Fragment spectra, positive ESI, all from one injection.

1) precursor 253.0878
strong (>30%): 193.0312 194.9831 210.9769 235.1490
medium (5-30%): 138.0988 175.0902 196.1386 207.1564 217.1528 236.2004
No confident match or formula. RT = 38.5 min

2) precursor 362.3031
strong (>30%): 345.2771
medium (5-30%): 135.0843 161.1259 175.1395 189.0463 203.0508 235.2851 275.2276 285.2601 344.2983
Ion formula C23H40NO2+; adduct and structure open. RT = 34.3 min.
Peak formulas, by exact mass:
- 345.2771: C23H37O2+ loss of NH3

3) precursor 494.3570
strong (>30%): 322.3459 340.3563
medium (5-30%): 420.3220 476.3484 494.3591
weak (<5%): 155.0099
C25H52NO6P, seen as [M+H]+: LPE O-20:1. The chain is known only by its carbons and double bonds. (ether lysophosphatidylethanolamine). RT = 33.6 min.
Peak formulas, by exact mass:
- 155.0099: C3H8O5P+
- 322.3459: C22H44N+
- 494.3591: precursor

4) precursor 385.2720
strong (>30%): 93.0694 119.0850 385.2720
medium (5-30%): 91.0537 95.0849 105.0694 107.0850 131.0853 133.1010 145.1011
Ion formula C25H37O3+; adduct and structure open. RT = 42.4 min.
Peak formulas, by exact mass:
- 91.0537: C7H7+
- 93.0694: C7H9+
- 95.0849: C7H11+
- 105.0694: C8H9+
- 107.0850: C8H11+
- 119.0850: C9H11+
- 131.0853: C10H11+
- 133.1010: C10H13+
- 145.1011: C11H13+
- 385.2720: precursor

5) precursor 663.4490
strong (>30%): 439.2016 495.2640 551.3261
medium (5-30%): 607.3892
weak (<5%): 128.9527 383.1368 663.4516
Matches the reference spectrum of Tris(2,4-di-tert-butylphenyl)phosphate. Formula C42H63O4P, ion [M+H]+, structure CC(C)(C)c1ccc(OP(=O)(Oc2ccc(C(C)(C)C)cc2C(C)(C)C)Oc2ccc(C(C)(C)C)cc2C(C)(C)C)c(C(C)(C)C)c1. RT = 34.9 min.
Peak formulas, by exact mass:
- 439.2016: C26H32O4P+
- 495.2640: C30H40O4P+
- 551.3261: C34H48O4P+
- 607.3892: C38H56O4P+ loss of C4H8
- 663.4516: precursor

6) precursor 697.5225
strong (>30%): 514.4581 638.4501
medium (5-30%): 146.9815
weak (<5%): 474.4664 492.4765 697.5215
[M+Na]+ of SM 32:1;O2, C37H75N2O6P. RT = 44.6 min.
Peak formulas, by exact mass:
- 146.9815: C2H5NaO4P+
- 638.4501: C34H66NNaO6P+ loss of C3H9N
- 697.5215: precursor

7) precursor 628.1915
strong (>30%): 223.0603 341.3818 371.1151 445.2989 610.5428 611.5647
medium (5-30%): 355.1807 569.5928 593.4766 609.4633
Unassigned. RT = 30.4 min

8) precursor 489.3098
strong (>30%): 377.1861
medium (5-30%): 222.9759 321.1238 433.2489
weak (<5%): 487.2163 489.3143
Ion C29H46O4P+, likely [M+H]+ of C29H45O4P; structure open. RT = 31.8 min.
Peak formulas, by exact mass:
- 321.1238: C17H22O4P+
- 377.1861: C21H30O4P+
- 433.2489: C25H38O4P+ loss of C4H8
- 489.3143: precursor
Possible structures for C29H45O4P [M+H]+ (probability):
- 0.37 bis(2,4-ditert-butylphenyl) methyl phosphate, COP(=O)(Oc1ccc(C(C)(C)C)cc1C(C)(C)C)Oc1ccc(C(C)(C)C)cc1C(C)(C)C
- 0.63 other

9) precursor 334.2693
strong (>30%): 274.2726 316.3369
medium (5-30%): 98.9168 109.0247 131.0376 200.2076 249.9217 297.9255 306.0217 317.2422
No confident match or formula. RT = 33.4 min

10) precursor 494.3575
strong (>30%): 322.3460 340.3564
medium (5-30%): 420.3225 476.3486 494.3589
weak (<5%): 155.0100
[M+H]+ of LPE O-20:1, C25H52NO6P. RT = 32.6 min.
Peak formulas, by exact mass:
- 322.3460: C22H44N+
- 340.3564: C22H46NO+
- 420.3225: C22H47NO4P+ loss of C3H6O2
- 476.3486: C25H51NO5P+ loss of H2O
- 494.3589: precursor

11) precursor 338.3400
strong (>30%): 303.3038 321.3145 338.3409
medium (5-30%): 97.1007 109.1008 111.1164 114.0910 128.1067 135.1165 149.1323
[M+H]+ of FA 22:1 amide, C22H43NO; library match, given at the level the spectrum supports. RT = 38.6 min.
Peak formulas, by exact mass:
- 97.1007: C7H13+
- 109.1008: C8H13+
- 111.1164: C8H15+
- 114.0910: C6H12NO+
- 128.1067: C7H14NO+
- 135.1165: C10H15+
- 149.1323: C11H17+
- 303.3038: C22H39+ loss of H2O + NH3
- 321.3145: C22H41O+ loss of NH3
- 338.3409: precursor

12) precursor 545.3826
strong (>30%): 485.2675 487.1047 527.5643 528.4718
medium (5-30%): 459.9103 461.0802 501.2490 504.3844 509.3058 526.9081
No confident match or formula. RT = 40.7 min

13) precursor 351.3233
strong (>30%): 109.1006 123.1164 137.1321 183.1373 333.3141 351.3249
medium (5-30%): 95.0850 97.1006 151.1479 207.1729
Ion formula C23H43O2+; adduct and structure open. RT = 34.0 min.
Peak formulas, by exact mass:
- 95.0850: C7H11+
- 97.1006: C7H13+
- 109.1006: C8H13+
- 123.1164: C9H15+
- 137.1321: C10H17+
- 151.1479: C11H19+
- 183.1373: C11H19O2+
- 207.1729: C14H23O+
- 333.3141: C23H41O+ loss of H2O
- 351.3249: precursor

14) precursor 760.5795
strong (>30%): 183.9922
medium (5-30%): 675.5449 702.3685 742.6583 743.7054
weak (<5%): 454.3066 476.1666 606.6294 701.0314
Ion formula C42H83NO8P+; adduct and structure open. RT = 31.6 min.
Peak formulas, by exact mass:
- 183.9922: C7H5O4P+•

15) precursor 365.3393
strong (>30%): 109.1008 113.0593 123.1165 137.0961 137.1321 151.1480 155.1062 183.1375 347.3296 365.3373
No annotation. RT = 36.5 min

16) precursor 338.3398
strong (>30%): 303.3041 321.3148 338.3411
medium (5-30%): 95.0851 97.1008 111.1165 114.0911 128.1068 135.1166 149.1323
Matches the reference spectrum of FA 22:1 amide: C22H43NO, ion [M+H]+. RT = 37.6 min.
Peak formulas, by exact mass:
- 97.1008: C7H13+
- 111.1165: C8H15+
- 114.0911: C6H12NO+
- 128.1068: C7H14NO+
- 135.1166: C10H15+
- 149.1323: C11H17+
- 303.3041: C22H39+ loss of H2O + NH3
- 321.3148: C22H41O+ loss of NH3
- 338.3411: precursor

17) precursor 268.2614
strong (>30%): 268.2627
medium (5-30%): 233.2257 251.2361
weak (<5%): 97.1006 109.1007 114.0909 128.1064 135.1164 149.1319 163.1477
Ion formula C17H34NO+; adduct and structure open. RT = 38.2 min.
Peak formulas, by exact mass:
- 97.1006: C7H13+
- 109.1007: C8H13+
- 114.0909: C6H12NO+
- 128.1064: C7H14NO+
- 135.1164: C10H15+
- 233.2257: C17H29+ loss of H2O + NH3
- 251.2361: C17H31O+ loss of NH3
- 268.2627: precursor

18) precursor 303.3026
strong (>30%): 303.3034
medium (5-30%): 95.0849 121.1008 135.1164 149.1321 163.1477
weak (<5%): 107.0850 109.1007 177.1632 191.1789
Ion formula C22H39+; adduct and structure open. RT = 37.9 min.
Peak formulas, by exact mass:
- 95.0849: C7H11+
- 107.0850: C8H11+
- 109.1007: C8H13+
- 121.1008: C9H13+
- 135.1164: C10H15+
- 149.1321: C11H17+
- 163.1477: C12H19+
- 177.1632: C13H21+
- 191.1789: C14H23+
- 303.3034: precursor
Possible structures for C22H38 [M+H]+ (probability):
- 0.11 CCC=CCC=CCC=CCC=CCCCCCCCCC (in silico)
- 0.89 other

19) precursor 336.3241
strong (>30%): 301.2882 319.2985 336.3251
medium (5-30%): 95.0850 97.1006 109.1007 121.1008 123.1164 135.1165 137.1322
Ion formula C22H42NO+; adduct and structure open. RT = 32.0 min.
Peak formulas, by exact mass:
- 95.0850: C7H11+
- 97.1006: C7H13+
- 109.1007: C8H13+
- 121.1008: C9H13+
- 123.1164: C9H15+
- 135.1165: C10H15+
- 137.1322: C10H17+
- 301.2882: C22H37+ loss of H2O + NH3
- 319.2985: C22H39O+ loss of NH3
- 336.3251: precursor

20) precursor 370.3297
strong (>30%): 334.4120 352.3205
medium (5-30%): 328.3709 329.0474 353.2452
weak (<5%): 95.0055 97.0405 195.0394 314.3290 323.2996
Ion formula C22H44NO3+; adduct and structure open. RT = 33.4 min.
Peak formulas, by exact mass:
- 352.3205: C22H42NO2+ loss of H2O

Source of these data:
Sample origin: Homo sapiens
Instrument: LTQ Orbitrap Velos
Treatment: MERS-CoV delta35 mutant infection
Time: 0 hours
Method: lipidomics, positive mode
Material: Calu-3 2B4 cells
Dataset: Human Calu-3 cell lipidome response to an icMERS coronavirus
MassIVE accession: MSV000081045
